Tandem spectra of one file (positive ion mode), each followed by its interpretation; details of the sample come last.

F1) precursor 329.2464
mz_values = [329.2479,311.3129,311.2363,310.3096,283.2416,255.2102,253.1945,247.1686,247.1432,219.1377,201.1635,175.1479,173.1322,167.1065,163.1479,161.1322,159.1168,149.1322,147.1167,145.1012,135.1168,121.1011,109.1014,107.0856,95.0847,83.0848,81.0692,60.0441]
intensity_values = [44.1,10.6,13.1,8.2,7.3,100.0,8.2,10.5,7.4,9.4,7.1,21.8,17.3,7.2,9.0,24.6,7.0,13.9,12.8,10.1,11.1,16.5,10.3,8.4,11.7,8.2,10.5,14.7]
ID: Composition C22H33O2+; not identified further. Likely class: Steroids and steroid derivatives. (p = 1.00). Elutes at 13.2 min.
Peak formulas, by exact mass: 81.0692 C6H9+ | 83.0848 C6H11+ | 95.0847 C7H11+ | 107.0856 C8H11+ | 109.1014 C8H13+ | 121.1011 C9H13+ | 135.1168 C10H15+ | 145.1012 C11H13+ | 147.1167 C11H15+ | 149.1322 C11H17+ | 159.1168 C12H15+ | 161.1322 C12H17+ | 163.1479 C12H19+ | 167.1065 C10H15O2+ | 173.1322 C13H17+ | 175.1479 C13H19+ | 201.1635 C15H21+ | 219.1377 C14H19O2+ | 247.1686 C16H23O2+ loss of C6H10 | 253.1945 C19H25+ loss of C3H8O2 | 255.2102 C19H27+ loss of C3H6O2 | 283.2416 C21H31+ loss of CH2O2 | 311.2363 C22H31O+ loss of H2O | 329.2479 precursor

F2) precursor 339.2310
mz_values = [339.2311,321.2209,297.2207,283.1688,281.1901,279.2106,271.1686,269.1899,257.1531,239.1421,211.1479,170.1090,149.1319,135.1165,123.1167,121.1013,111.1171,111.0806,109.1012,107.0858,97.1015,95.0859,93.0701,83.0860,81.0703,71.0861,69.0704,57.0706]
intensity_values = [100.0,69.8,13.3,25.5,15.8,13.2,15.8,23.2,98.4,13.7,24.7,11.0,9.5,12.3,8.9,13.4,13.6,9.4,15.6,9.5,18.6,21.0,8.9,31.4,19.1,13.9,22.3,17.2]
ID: Best ion formula, uncertain: C23H31O2+. (p = 0.74). Elutes at 13.2 min.
Peak formulas, by exact mass: 57.0706 C4H9+ | 69.0704 C5H9+ | 71.0861 C5H11+ | 81.0703 C6H9+ | 83.0860 C6H11+ | 93.0701 C7H9+ | 95.0859 C7H11+ | 97.1015 C7H13+ | 107.0858 C8H11+ | 109.1012 C8H13+ | 111.0806 C7H11O+ | 111.1171 C8H15+ | 121.1013 C9H13+ | 123.1167 C9H15+ | 135.1165 C10H15+ | 149.1319 C11H17+ | 170.1090 C13H14+• | 211.1479 C16H19+ | 239.1421 C17H19O+ | 257.1531 C17H21O2+ loss of C6H10 | 269.1899 C19H25O+ loss of C4H6O | 271.1686 C18H23O2+ loss of C5H8 | 279.2106 C21H27+ loss of C2H4O2 | 281.1901 C20H25O+ loss of C3H6O | 283.1688 C19H23O2+ loss of C4H8 | 297.2207 C21H29O+ loss of C2H2O | 321.2209 C23H29O+ loss of H2O | 339.2311 precursor

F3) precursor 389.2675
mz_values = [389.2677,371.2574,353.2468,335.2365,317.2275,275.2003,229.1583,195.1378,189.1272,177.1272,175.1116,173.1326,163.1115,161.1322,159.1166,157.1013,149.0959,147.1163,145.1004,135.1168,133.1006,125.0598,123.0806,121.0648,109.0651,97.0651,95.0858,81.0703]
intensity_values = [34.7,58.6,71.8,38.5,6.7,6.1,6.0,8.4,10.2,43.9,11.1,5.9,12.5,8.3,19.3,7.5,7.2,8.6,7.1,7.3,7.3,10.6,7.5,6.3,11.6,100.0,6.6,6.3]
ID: Composition C24H37O4+; not identified further. Likely class: Steroids and steroid derivatives. (p = 1.00). Elutes at 13.3 min.
Peak formulas, by exact mass: 81.0703 C6H9+ | 95.0858 C7H11+ | 97.0651 C6H9O+ | 109.0651 C7H9O+ | 121.0648 C8H9O+ | 123.0806 C8H11O+ | 125.0598 C7H9O2+ | 133.1006 C10H13+ | 135.1168 C10H15+ | 145.1004 C11H13+ | 147.1163 C11H15+ | 149.0959 C10H13O+ | 157.1013 C12H13+ | 159.1166 C12H15+ | 161.1322 C12H17+ | 163.1115 C11H15O+ | 173.1326 C13H17+ | 175.1116 C12H15O+ | 177.1272 C12H17O+ | 189.1272 C13H17O+ | 195.1378 C12H19O2+ | 229.1583 C16H21O+ | 275.2003 C18H27O2+ | 335.2365 C24H31O+ loss of 3 H2O | 353.2468 C24H33O2+ loss of 2 H2O | 371.2574 C24H35O3+ loss of H2O | 389.2677 precursor

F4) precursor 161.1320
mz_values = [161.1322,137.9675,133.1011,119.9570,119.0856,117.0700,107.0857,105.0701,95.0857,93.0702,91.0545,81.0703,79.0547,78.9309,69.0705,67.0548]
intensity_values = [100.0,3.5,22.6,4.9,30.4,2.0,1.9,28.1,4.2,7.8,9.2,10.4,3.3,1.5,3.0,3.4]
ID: Composition C12H17+; not identified further. (p = 0.99). Elutes at 13.3 min.
Peak formulas, by exact mass: 67.0548 C5H7+ loss of C7H10 | 69.0705 C5H9+ loss of C7H8 | 79.0547 C6H7+ loss of C6H10 | 81.0703 C6H9+ loss of C6H8 | 91.0545 C7H7+ loss of C5H10 | 93.0702 C7H9+ loss of C5H8 | 95.0857 C7H11+ loss of C5H6 | 105.0701 C8H9+ loss of C4H8 | 107.0857 C8H11+ loss of C4H6 | 117.0700 C9H9+ loss of C3H8 | 119.0856 C9H11+ loss of C3H6 | 133.1011 C10H13+ loss of C2H4 | 161.1322 precursor

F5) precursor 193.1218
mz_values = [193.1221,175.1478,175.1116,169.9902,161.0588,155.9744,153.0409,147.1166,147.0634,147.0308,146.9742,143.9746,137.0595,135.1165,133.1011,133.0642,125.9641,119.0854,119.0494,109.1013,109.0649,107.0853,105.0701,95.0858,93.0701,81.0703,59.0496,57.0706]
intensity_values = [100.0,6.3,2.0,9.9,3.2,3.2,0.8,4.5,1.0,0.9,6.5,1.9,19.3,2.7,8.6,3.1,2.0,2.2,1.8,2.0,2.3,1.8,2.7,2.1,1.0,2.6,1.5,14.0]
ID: Composition C12H17O2+; not identified further. (p = 1.00). Elutes at 13.4 min.
Peak formulas, by exact mass: 57.0706 C4H9+ | 59.0496 C3H7O+ | 81.0703 C6H9+ | 93.0701 C7H9+ | 95.0858 C7H11+ loss of C5H6O2 | 105.0701 C8H9+ loss of C4H8O2 | 107.0853 C8H11+ loss of C4H6O2 | 109.0649 C7H9O+ loss of C5H8O | 109.1013 C8H13+ loss of C4H4O2 | 119.0494 C8H7O+ loss of C4H10O | 119.0854 C9H11+ loss of C3H6O2 | 133.0642 C9H9O+ loss of C3H8O | 133.1011 C10H13+ loss of C2H4O2 | 135.1165 C10H15+ loss of C2H2O2 | 137.0595 C8H9O2+ loss of C4H8 | 147.1166 C11H15+ loss of CH2O2 | 175.1116 C12H15O+ loss of H2O | 193.1221 precursor

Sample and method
Sample origin: Mus musculus
Run details: treatment: high-fat diet
Title: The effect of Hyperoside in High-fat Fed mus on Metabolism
